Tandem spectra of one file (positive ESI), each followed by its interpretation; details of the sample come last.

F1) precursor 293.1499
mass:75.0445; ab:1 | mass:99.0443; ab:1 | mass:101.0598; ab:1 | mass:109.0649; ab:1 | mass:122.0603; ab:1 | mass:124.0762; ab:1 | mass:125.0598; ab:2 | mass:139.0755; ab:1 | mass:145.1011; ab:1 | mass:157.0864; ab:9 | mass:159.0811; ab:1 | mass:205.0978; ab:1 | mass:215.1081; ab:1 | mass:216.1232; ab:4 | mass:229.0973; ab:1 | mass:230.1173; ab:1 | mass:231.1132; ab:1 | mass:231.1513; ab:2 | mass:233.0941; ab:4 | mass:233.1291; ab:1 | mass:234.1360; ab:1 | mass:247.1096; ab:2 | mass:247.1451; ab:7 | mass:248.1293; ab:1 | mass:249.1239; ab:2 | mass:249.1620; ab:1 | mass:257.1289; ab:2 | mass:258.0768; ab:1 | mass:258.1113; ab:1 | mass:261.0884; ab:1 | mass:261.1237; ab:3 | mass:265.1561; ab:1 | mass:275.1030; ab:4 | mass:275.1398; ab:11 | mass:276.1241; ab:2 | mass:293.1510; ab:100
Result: The ion is C15H21N2O4+. Possibly formed in the source. Retention 155 s.
Peaks: 75.0445 = C3H7O2+; 99.0443 = C5H7O2+; 101.0598 = C5H9O2+; 109.0649 = C7H9O+; 122.0603 = C7H8NO+; 124.0762 = C7H10NO+; 125.0598 = C7H9O2+; 139.0755 = C8H11O2+; 145.1011 = C11H13+; 157.0864 = C8H13O3+; 159.0811 = C11H11O+; 205.0978 = C11H13N2O2+ (C4H8O2 lost); 216.1232 = C10H18NO4+ (C5H3N lost); 229.0973 = C13H13N2O2+ (C2H8O2 lost); 230.1173 = C14H16NO2+ (CH5NO2 lost); 231.1132 = C13H15N2O2+ (C2H6O2 lost); 233.1291 = C13H17N2O2+ (C2H4O2 lost); 247.1451 = C14H19N2O2+ (CH2O2 lost); 248.1293 = C14H18NO3+ (CH3NO lost); 249.1239 = C13H17N2O3+ (C2H4O lost); 257.1289 = C15H17N2O2+ (2 H2O lost); 261.1237 = C14H17N2O3+ (CH4O lost); 265.1561 = C14H21N2O3+ (CO lost); 275.1398 = C15H19N2O3+ (H2O lost); 276.1241 = C15H18NO4+ (NH3 lost); 293.1510 = C15H21N2O4+ precursor

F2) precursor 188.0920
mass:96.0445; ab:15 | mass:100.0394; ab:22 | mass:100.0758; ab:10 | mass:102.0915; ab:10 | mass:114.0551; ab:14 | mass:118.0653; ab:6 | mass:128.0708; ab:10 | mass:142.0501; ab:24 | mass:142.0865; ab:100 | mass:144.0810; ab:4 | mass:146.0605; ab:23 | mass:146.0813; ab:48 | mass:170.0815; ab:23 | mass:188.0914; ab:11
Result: Ion C8H14NO4+, likely [M+H]+ of C8H13NO4; structure open. Retention 157 s.
Peaks: 96.0445 = C5H6NO+ (C3H8O3 lost); 100.0394 = C4H6NO2+ (C4H8O2 lost); 100.0758 = C5H10NO+ (C3H4O3 lost); 102.0915 = C5H12NO+ (C3H2O3 lost); 114.0551 = C5H8NO2+ (C3H6O2 lost); 128.0708 = C6H10NO2+ (C2H4O2 lost); 142.0501 = C6H8NO3+ (C2H6O lost); 142.0865 = C7H12NO2+ (CH2O2 lost); 146.0813 = C6H12NO3+ (C2H2O lost); 170.0815 = C8H12NO3+ (H2O lost); 188.0914 = C8H14NO4+ precursor

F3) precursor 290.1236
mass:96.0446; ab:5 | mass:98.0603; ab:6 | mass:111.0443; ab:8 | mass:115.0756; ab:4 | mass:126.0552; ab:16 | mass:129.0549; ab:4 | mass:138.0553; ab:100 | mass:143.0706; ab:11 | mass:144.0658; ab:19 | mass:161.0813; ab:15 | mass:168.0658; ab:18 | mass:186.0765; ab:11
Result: The ion is C12H20NO7+. Retention 158 s.
Peaks: 96.0446 = C5H6NO+; 98.0603 = C5H8NO+; 111.0443 = C6H7O2+; 115.0756 = C6H11O2+; 126.0552 = C6H8NO2+; 129.0549 = C6H9O3+; 138.0553 = C7H8NO2+; 143.0706 = C7H11O3+; 144.0658 = C6H10NO3+; 161.0813 = C7H13O4+; 168.0658 = C8H10NO3+; 186.0765 = C8H12NO4+

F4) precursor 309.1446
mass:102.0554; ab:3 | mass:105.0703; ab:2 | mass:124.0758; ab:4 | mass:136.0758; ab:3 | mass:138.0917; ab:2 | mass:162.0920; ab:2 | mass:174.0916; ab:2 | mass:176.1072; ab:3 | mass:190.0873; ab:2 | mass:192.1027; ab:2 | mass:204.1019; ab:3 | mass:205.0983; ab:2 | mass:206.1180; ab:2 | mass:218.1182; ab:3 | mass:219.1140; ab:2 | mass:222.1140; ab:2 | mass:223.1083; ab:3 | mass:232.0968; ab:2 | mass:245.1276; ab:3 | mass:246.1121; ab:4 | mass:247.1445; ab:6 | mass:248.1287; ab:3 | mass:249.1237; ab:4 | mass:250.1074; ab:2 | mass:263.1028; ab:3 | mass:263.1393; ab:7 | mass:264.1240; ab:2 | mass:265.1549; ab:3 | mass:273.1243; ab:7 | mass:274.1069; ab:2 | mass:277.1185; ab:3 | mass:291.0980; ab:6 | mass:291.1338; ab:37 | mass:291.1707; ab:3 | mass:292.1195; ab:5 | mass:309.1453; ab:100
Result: The ion is C15H21N2O5+. Retention 159 s.
Peaks: 102.0554 = C4H8NO2+; 105.0703 = C8H9+; 124.0758 = C7H10NO+; 136.0758 = C8H10NO+; 138.0917 = C8H12NO+; 162.0920 = C10H12NO+; 174.0916 = C11H12NO+; 176.1072 = C11H14NO+; 190.0873 = C11H12NO2+; 192.1027 = C11H14NO2+; 204.1019 = C12H14NO2+; 205.0983 = C11H13N2O2+; 206.1180 = C12H16NO2+; 218.1182 = C13H16NO2+ (C2H5NO3 lost); 219.1140 = C12H15N2O2+ (C3H6O3 lost); 223.1083 = C11H15N2O3+ (C4H6O2 lost); 232.0968 = C13H14NO3+ (C2H7NO2 lost); 246.1121 = C14H16NO3+ (CH5NO2 lost); 247.1445 = C14H19N2O2+ (CH2O3 lost); 248.1287 = C14H18NO3+ (CH3NO2 lost); 249.1237 = C13H17N2O3+ (C2H4O2 lost); 250.1074 = C13H16NO4+ (C2H5NO lost); 263.1028 = C13H15N2O4+ (C2H6O lost); 263.1393 = C14H19N2O3+ (CH2O2 lost); 264.1240 = C14H18NO4+ (CH3NO lost); 265.1549 = C14H21N2O3+ (CO2 lost); 273.1243 = C15H17N2O3+ (2 H2O lost); 274.1069 = C15H16NO4+ (H2O + NH3 lost); 277.1185 = C14H17N2O4+ (CH4O lost); 291.1338 = C15H19N2O4+ (H2O lost); 292.1195 = C15H18NO5+ (NH3 lost); 309.1453 = C15H21N2O5+ precursor

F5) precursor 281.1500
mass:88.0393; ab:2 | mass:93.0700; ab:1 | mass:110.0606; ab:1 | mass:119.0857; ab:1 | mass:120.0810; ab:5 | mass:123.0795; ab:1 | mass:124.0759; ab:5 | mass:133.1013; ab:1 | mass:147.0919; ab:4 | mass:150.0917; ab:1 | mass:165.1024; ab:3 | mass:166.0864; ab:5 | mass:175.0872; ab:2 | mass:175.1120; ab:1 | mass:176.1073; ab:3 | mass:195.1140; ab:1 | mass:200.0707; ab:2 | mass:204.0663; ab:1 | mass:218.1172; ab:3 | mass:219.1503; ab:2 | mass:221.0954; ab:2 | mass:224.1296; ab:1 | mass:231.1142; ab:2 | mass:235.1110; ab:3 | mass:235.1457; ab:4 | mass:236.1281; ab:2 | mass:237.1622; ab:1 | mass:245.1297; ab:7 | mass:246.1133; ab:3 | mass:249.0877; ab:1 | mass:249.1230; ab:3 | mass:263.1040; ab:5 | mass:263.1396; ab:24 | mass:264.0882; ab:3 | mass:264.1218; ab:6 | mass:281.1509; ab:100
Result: Tentative composition C14H21N2O4+. Retention 159 s.
Peaks: 88.0393 = C3H6NO2+; 93.0700 = C7H9+; 110.0606 = C6H8NO+; 119.0857 = C9H11+; 120.0810 = C8H10N+; 124.0759 = C7H10NO+; 133.1013 = C10H13+; 147.0919 = C9H11N2+; 150.0917 = C9H12NO+; 165.1024 = C9H13N2O+; 166.0864 = C9H12NO2+; 175.0872 = C10H11N2O+; 175.1120 = C12H15O+; 176.1073 = C11H14NO+; 195.1140 = C10H15N2O2+ (C4H6O2 lost); 200.0707 = C12H10NO2+ (C2H11NO2 lost); 204.0663 = C11H10NO3+ (C3H11NO lost); 218.1172 = C13H16NO2+ (CH5NO2 lost); 219.1503 = C13H19N2O+ (CH2O3 lost); 231.1142 = C13H15N2O2+ (CH6O2 lost); 236.1281 = C13H18NO3+ (CH3NO lost); 245.1297 = C14H17N2O2+ (2 H2O lost); 246.1133 = C14H16NO3+ (H2O + NH3 lost); 249.1230 = C13H17N2O3+ (CH4O lost); 263.1396 = C14H19N2O3+ (H2O lost); 281.1509 = C14H21N2O4+ precursor

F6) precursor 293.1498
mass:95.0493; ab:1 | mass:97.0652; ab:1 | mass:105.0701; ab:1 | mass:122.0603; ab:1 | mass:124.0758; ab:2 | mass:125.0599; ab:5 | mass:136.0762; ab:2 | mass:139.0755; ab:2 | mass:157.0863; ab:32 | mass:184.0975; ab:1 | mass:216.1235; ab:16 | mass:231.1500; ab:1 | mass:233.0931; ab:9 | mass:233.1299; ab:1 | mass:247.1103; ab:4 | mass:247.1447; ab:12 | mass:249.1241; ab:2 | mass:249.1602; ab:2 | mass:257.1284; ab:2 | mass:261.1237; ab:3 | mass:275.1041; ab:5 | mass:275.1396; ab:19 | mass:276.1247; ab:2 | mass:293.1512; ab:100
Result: Ion C15H21N2O4+, likely [M+H]+ of C15H20N2O4; structure open. Retention 161 s.
Peaks: 95.0493 = C6H7O+; 97.0652 = C6H9O+; 105.0701 = C8H9+; 122.0603 = C7H8NO+; 124.0758 = C7H10NO+; 125.0599 = C7H9O2+; 136.0762 = C8H10NO+; 139.0755 = C8H11O2+; 157.0863 = C8H13O3+; 184.0975 = C9H14NO3+; 216.1235 = C10H18NO4+ (C5H3N lost); 231.1500 = C14H19N2O+ (CH2O3 lost); 233.0931 = C12H13N2O3+ (C3H8O lost); 247.1447 = C14H19N2O2+ (CH2O2 lost); 249.1241 = C13H17N2O3+ (C2H4O lost); 249.1602 = C14H21N2O2+ (CO2 lost); 257.1284 = C15H17N2O2+ (2 H2O lost); 261.1237 = C14H17N2O3+ (CH4O lost); 275.1396 = C15H19N2O3+ (H2O lost); 293.1512 = C15H21N2O4+ precursor

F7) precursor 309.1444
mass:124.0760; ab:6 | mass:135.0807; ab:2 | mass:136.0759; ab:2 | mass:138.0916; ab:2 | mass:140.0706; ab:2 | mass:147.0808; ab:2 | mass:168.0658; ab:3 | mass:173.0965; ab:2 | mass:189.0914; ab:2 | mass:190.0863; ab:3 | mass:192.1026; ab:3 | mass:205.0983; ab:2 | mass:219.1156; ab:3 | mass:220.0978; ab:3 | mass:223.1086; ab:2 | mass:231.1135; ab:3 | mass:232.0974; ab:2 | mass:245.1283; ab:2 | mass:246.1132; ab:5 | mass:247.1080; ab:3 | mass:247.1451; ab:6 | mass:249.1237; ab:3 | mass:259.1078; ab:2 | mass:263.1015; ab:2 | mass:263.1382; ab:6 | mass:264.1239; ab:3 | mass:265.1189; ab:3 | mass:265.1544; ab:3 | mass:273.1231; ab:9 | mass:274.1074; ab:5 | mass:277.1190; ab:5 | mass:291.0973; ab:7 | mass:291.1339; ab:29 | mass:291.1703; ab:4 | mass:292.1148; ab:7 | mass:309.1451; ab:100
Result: The ion is C15H21N2O5+. Retention 164 s.
Peaks: 124.0760 = C7H10NO+; 135.0807 = C9H11O+; 136.0759 = C8H10NO+; 138.0916 = C8H12NO+; 140.0706 = C7H10NO2+; 147.0808 = C10H11O+; 168.0658 = C8H10NO3+; 173.0965 = C12H13O+; 189.0914 = C12H13O2+; 190.0863 = C11H12NO2+; 192.1026 = C11H14NO2+; 205.0983 = C11H13N2O2+; 220.0978 = C12H14NO3+ (C3H7NO2 lost); 223.1086 = C11H15N2O3+ (C4H6O2 lost); 231.1135 = C13H15N2O2+ (C2H6O3 lost); 232.0974 = C13H14NO3+ (C2H7NO2 lost); 245.1283 = C14H17N2O2+ (CH2O2 + H2O lost); 246.1132 = C14H16NO3+ (CH5NO2 lost); 247.1080 = C13H15N2O3+ (C2H6O2 lost); 247.1451 = C14H19N2O2+ (CH2O3 lost); 249.1237 = C13H17N2O3+ (C2H4O2 lost); 259.1078 = C14H15N2O3+ (CH6O2 lost); 264.1239 = C14H18NO4+ (CH3NO lost); 265.1189 = C13H17N2O4+ (C2H4O lost); 265.1544 = C14H21N2O3+ (CO2 lost); 273.1231 = C15H17N2O3+ (2 H2O lost); 274.1074 = C15H16NO4+ (H2O + NH3 lost); 277.1190 = C14H17N2O4+ (CH4O lost); 291.1339 = C15H19N2O4+ (H2O lost); 309.1451 = C15H21N2O5+ precursor

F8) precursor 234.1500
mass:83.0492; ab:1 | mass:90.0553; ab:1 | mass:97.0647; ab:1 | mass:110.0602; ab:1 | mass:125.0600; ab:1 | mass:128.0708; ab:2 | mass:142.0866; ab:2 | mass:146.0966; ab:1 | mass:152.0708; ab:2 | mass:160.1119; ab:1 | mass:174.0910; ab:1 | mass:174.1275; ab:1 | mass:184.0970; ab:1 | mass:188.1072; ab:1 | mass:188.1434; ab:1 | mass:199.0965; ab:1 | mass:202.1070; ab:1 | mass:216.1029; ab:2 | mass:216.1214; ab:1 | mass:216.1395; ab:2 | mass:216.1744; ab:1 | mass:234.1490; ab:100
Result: The ion is C14H20NO2+. Retention 165 s.
Peaks: 83.0492 = C5H7O+; 90.0553 = C3H8NO2+; 97.0647 = C6H9O+; 110.0602 = C6H8NO+; 125.0600 = C7H9O2+; 128.0708 = C6H10NO2+; 142.0866 = C7H12NO2+ (C7H8 lost); 146.0966 = C10H12N+ (C4H8O2 lost); 152.0708 = C8H10NO2+ (C6H10 lost); 160.1119 = C11H14N+ (C3H6O2 lost); 174.0910 = C11H12NO+ (C3H8O lost); 174.1275 = C12H16N+ (C2H4O2 lost); 188.1072 = C12H14NO+ (C2H6O lost); 188.1434 = C13H18N+ (CH2O2 lost); 216.1395 = C14H18NO+ (H2O lost); 234.1490 = C14H20NO2+ precursor

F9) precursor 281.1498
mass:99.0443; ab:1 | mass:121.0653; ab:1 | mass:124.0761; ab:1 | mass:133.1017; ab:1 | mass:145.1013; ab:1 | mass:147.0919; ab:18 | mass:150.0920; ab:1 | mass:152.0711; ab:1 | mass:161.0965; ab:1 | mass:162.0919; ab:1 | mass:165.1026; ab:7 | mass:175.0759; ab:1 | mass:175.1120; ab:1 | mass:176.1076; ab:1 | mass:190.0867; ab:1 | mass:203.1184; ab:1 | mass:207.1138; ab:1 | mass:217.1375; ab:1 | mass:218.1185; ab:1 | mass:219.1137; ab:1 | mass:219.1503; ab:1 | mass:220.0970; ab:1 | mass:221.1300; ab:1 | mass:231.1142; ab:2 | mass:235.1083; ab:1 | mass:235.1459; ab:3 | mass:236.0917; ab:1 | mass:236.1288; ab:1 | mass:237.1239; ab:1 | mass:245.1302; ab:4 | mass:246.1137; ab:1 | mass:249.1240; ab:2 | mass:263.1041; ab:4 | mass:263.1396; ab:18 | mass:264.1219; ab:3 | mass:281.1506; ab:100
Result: The ion is C14H21N2O4+. Retention 165 s.
Peaks: 99.0443 = C5H7O2+; 121.0653 = C8H9O+; 124.0761 = C7H10NO+; 133.1017 = C10H13+; 145.1013 = C11H13+; 147.0919 = C9H11N2+; 150.0920 = C9H12NO+; 152.0711 = C8H10NO2+; 161.0965 = C11H13O+; 162.0919 = C10H12NO+; 165.1026 = C9H13N2O+; 175.0759 = C11H11O2+; 175.1120 = C12H15O+; 176.1076 = C11H14NO+; 190.0867 = C11H12NO2+ (C3H9NO2 lost); 203.1184 = C12H15N2O+ (C2H6O3 lost); 207.1138 = C11H15N2O2+ (C3H6O2 lost); 218.1185 = C13H16NO2+ (CH5NO2 lost); 219.1137 = C12H15N2O2+ (C2H6O2 lost); 219.1503 = C13H19N2O+ (CH2O3 lost); 220.0970 = C12H14NO3+ (C2H7NO lost); 231.1142 = C13H15N2O2+ (CH6O2 lost); 235.1083 = C12H15N2O3+ (C2H6O lost); 236.0917 = C12H14NO4+ (C2H7N lost); 236.1288 = C13H18NO3+ (CH3NO lost); 237.1239 = C12H17N2O3+ (C2H4O lost); 246.1137 = C14H16NO3+ (H2O + NH3 lost); 249.1240 = C13H17N2O3+ (CH4O lost); 263.1396 = C14H19N2O3+ (H2O lost); 281.1506 = C14H21N2O4+ precursor

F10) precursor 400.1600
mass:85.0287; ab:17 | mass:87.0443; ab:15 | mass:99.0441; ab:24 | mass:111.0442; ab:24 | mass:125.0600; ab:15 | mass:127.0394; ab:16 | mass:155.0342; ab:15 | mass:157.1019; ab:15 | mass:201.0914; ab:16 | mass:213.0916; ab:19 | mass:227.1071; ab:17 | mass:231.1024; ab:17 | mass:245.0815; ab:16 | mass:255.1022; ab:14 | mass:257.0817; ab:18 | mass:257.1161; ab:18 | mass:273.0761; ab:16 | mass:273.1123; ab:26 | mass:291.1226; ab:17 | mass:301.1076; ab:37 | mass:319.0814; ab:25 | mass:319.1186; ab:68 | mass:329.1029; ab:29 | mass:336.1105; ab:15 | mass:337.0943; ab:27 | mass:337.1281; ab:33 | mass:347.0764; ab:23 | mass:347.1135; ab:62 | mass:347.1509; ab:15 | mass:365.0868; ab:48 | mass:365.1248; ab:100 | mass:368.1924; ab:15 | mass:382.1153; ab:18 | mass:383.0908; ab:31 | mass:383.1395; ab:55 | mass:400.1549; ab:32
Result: Ion C18H26NO9+, likely [M+NH4]+ of C18H22O9; structure open. Retention 165 s.
Peaks: 85.0287 = C4H5O2+; 87.0443 = C4H7O2+; 99.0441 = C5H7O2+; 111.0442 = C6H7O2+; 125.0600 = C7H9O2+; 127.0394 = C6H7O3+; 155.0342 = C7H7O4+; 157.1019 = C12H13+; 201.0914 = C13H13O2+; 213.0916 = C14H13O2+; 227.1071 = C15H15O2+; 231.1024 = C14H15O3+; 255.1022 = C16H15O3+; 257.0817 = C15H13O4+; 273.0761 = C15H13O5+; 273.1123 = C16H17O4+; 291.1226 = C16H19O5+; 301.1076 = C17H17O5+ (CH9NO4 lost); 319.0814 = C16H15O7+ (C2H11NO2 lost); 319.1186 = C17H19O6+ (CH7NO3 lost); 329.1029 = C18H17O6+ (H9NO3 lost); 337.1281 = C17H21O7+ (CH5NO2 lost); 347.1135 = C18H19O7+ (2 H2O + NH3 lost); 365.1248 = C18H21O8+ (H2O + NH3 lost)

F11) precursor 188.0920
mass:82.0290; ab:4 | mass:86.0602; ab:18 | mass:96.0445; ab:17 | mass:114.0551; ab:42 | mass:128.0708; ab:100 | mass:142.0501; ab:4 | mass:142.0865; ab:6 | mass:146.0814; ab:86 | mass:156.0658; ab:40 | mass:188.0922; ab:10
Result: Ion C8H14NO4+, likely [M+H]+ of C8H13NO4; structure open. Retention 166 s.
Peaks: 82.0290 = C4H4NO+; 86.0602 = C4H8NO+; 96.0445 = C5H6NO+ (C3H8O3 lost); 114.0551 = C5H8NO2+ (C3H6O2 lost); 128.0708 = C6H10NO2+ (C2H4O2 lost); 142.0501 = C6H8NO3+ (C2H6O lost); 142.0865 = C7H12NO2+ (CH2O2 lost); 146.0814 = C6H12NO3+ (C2H2O lost); 156.0658 = C7H10NO3+ (CH4O lost); 188.0922 = C8H14NO4+ precursor
Candidates for C8H13NO4 [M+H]+, with the chance of each: methyl (2S,4R)-1-acetyl-4-hydroxypyrrolidine-2-carboxylate, COC(=O)C1CC(O)CN1C(C)=O (9%); methyl (Z)-2-acetamido-4-methoxybut-2-enoate, COCC=C(NC(C)=O)C(=O)OC (6%); other (85%)

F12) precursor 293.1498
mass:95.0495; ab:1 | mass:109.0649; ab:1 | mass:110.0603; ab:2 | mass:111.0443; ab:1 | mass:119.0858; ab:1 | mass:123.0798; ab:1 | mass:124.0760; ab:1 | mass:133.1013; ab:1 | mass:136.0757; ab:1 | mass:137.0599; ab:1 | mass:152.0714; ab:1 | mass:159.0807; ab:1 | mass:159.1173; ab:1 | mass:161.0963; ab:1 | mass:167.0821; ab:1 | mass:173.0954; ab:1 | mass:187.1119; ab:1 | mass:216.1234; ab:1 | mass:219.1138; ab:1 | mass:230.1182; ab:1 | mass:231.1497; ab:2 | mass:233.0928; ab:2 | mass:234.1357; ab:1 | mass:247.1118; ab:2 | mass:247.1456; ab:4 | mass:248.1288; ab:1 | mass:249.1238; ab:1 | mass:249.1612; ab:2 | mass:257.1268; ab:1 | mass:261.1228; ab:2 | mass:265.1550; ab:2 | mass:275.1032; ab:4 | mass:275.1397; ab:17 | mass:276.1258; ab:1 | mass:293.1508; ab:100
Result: The ion is C15H21N2O4+. Retention 167 s.
Peaks: 95.0495 = C6H7O+; 109.0649 = C7H9O+; 110.0603 = C6H8NO+; 111.0443 = C6H7O2+; 119.0858 = C9H11+; 123.0798 = C8H11O+; 124.0760 = C7H10NO+; 133.1013 = C10H13+; 136.0757 = C8H10NO+; 137.0599 = C8H9O2+; 152.0714 = C8H10NO2+; 159.0807 = C11H11O+; 159.1173 = C12H15+; 161.0963 = C11H13O+; 167.0821 = C8H11N2O2+; 173.0954 = C12H13O+; 187.1119 = C13H15O+; 216.1234 = C10H18NO4+ (C5H3N lost); 219.1138 = C12H15N2O2+ (C3H6O2 lost); 230.1182 = C14H16NO2+ (CH5NO2 lost); 231.1497 = C14H19N2O+ (CH2O3 lost); 233.0928 = C12H13N2O3+ (C3H8O lost); 248.1288 = C14H18NO3+ (CH3NO lost); 249.1238 = C13H17N2O3+ (C2H4O lost); 249.1612 = C14H21N2O2+ (CO2 lost); 261.1228 = C14H17N2O3+ (CH4O lost); 265.1550 = C14H21N2O3+ (CO lost); 275.1397 = C15H19N2O3+ (H2O lost); 293.1508 = C15H21N2O4+ precursor

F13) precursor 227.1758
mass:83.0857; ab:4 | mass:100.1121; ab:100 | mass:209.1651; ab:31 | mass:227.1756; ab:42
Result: The ion is C12H23N2O2+. Retention 170 s.
Peaks: 83.0857 = C6H11+; 100.1121 = C6H14N+; 209.1651 = C12H21N2O+ (H2O lost); 227.1756 = C12H23N2O2+ precursor

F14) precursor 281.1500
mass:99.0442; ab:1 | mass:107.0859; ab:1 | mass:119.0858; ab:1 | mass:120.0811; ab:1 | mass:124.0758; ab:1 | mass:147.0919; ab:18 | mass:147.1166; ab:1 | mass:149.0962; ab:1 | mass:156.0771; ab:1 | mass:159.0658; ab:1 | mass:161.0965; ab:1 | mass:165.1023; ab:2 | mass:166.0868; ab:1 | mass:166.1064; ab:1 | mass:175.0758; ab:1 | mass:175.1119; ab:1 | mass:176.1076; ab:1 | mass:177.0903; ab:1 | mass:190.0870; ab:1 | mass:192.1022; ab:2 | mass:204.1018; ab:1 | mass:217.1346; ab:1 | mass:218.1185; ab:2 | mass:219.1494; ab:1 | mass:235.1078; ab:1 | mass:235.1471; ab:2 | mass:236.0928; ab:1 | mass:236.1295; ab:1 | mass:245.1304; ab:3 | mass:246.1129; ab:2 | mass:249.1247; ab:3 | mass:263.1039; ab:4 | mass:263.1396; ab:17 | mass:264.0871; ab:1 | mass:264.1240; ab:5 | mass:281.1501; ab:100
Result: The ion is C14H21N2O4+. Retention 170 s.
Peaks: 99.0442 = C5H7O2+; 107.0859 = C8H11+; 119.0858 = C9H11+; 120.0811 = C8H10N+; 124.0758 = C7H10NO+; 147.0919 = C9H11N2+; 147.1166 = C11H15+; 159.0658 = C7H11O4+; 161.0965 = C11H13O+; 165.1023 = C9H13N2O+; 166.0868 = C9H12NO2+; 175.0758 = C11H11O2+; 175.1119 = C12H15O+; 176.1076 = C11H14NO+; 190.0870 = C11H12NO2+ (C3H9NO2 lost); 192.1022 = C11H14NO2+ (C3H7NO2 lost); 204.1018 = C12H14NO2+ (C2H7NO2 lost); 217.1346 = C13H17N2O+ (CH2O2 + H2O lost); 218.1185 = C13H16NO2+ (CH5NO2 lost); 219.1494 = C13H19N2O+ (CH2O3 lost); 235.1078 = C12H15N2O3+ (C2H6O lost); 236.0928 = C12H14NO4+ (C2H7N lost); 236.1295 = C13H18NO3+ (CH3NO lost); 246.1129 = C14H16NO3+ (H2O + NH3 lost); 249.1247 = C13H17N2O3+ (CH4O lost); 263.1396 = C14H19N2O3+ (H2O lost); 264.1240 = C14H18NO4+ (NH3 lost); 281.1501 = C14H21N2O4+ precursor

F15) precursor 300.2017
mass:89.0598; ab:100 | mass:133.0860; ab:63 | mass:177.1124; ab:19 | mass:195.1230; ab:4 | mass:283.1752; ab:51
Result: Best structure, with high confidence: Hexaethylene glycol, OCCOCCOCCOCCOCCOCCO (C12H26O7, [M+NH4]+). Likely class: Organooxygen compounds. Retention 171 s.
Peaks: 89.0598 = C4H9O2+ (piece *CCOCCO); 133.0860 = C6H13O3+ (piece *CCOCCOCCO); 195.1230 = C8H19O5+ (piece *OCCOCCOCCOCCO); 283.1752 = C12H27O7+ (NH3 lost)
Candidates for C12H26O7 [M+NH4]+, with the chance of each: Hexaethylene glycol, OCCOCCOCCOCCOCCOCCO (95%); other (5%)

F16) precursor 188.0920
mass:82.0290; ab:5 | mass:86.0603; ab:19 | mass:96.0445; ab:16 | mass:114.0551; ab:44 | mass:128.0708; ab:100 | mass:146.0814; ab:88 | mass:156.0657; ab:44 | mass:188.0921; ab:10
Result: Ion C8H14NO4+, likely [M+H]+ of C8H13NO4; structure open. Retention 173 s.
Peaks: 82.0290 = C4H4NO+; 86.0603 = C4H8NO+; 96.0445 = C5H6NO+ (C3H8O3 lost); 114.0551 = C5H8NO2+ (C3H6O2 lost); 128.0708 = C6H10NO2+ (C2H4O2 lost); 146.0814 = C6H12NO3+ (C2H2O lost); 156.0657 = C7H10NO3+ (CH4O lost); 188.0921 = C8H14NO4+ precursor
Candidates for C8H13NO4 [M+H]+, with the chance of each: methyl (2S,4R)-1-acetyl-4-hydroxypyrrolidine-2-carboxylate, COC(=O)C1CC(O)CN1C(C)=O (9%); methyl (Z)-2-acetamido-4-methoxybut-2-enoate, COCC=C(NC(C)=O)C(=O)OC (6%); other (85%)

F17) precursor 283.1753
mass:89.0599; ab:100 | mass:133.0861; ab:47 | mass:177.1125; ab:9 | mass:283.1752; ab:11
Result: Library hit: Hexaethylene glycol; C12H26O7; [M+H]+; OCCOCCOCCOCCOCCOCCO. Possibly an in-source product of F15. Retention 174 s.
Peaks: 89.0599 = C4H9O2+ (piece *CCOCCO); 133.0861 = C6H13O3+ (piece *CCOCCOCCO); 177.1125 = C8H17O4+ (piece *CCOCCOCCOCCO); 283.1752 = C12H27O7+ precursor

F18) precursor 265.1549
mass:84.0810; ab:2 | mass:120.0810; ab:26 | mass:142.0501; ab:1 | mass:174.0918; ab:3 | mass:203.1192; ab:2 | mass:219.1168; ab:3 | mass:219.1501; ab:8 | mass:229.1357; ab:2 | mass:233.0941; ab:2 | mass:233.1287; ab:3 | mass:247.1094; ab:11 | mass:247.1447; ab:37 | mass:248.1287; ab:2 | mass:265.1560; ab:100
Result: The ion is C14H21N2O3+. Retention 180 s.
Peaks: 84.0810 = C5H10N+; 120.0810 = C8H10N+; 142.0501 = C6H8NO3+; 174.0918 = C11H12NO+ (C3H9NO2 lost); 203.1192 = C12H15N2O+ (C2H6O2 lost); 219.1501 = C13H19N2O+ (CH2O2 lost); 233.1287 = C13H17N2O2+ (CH4O lost); 247.1447 = C14H19N2O2+ (H2O lost); 248.1287 = C14H18NO3+ (NH3 lost); 265.1560 = C14H21N2O3+ precursor

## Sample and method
Source given for the study: environmental samples
Acquired on: Q Exactive
Study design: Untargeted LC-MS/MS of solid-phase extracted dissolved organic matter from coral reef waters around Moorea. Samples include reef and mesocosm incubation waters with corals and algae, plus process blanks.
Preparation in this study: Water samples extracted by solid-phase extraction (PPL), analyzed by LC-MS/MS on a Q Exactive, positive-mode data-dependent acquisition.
Setting: coral reef, Moorea
Extract: solid-phase extraction (PPL)
Material: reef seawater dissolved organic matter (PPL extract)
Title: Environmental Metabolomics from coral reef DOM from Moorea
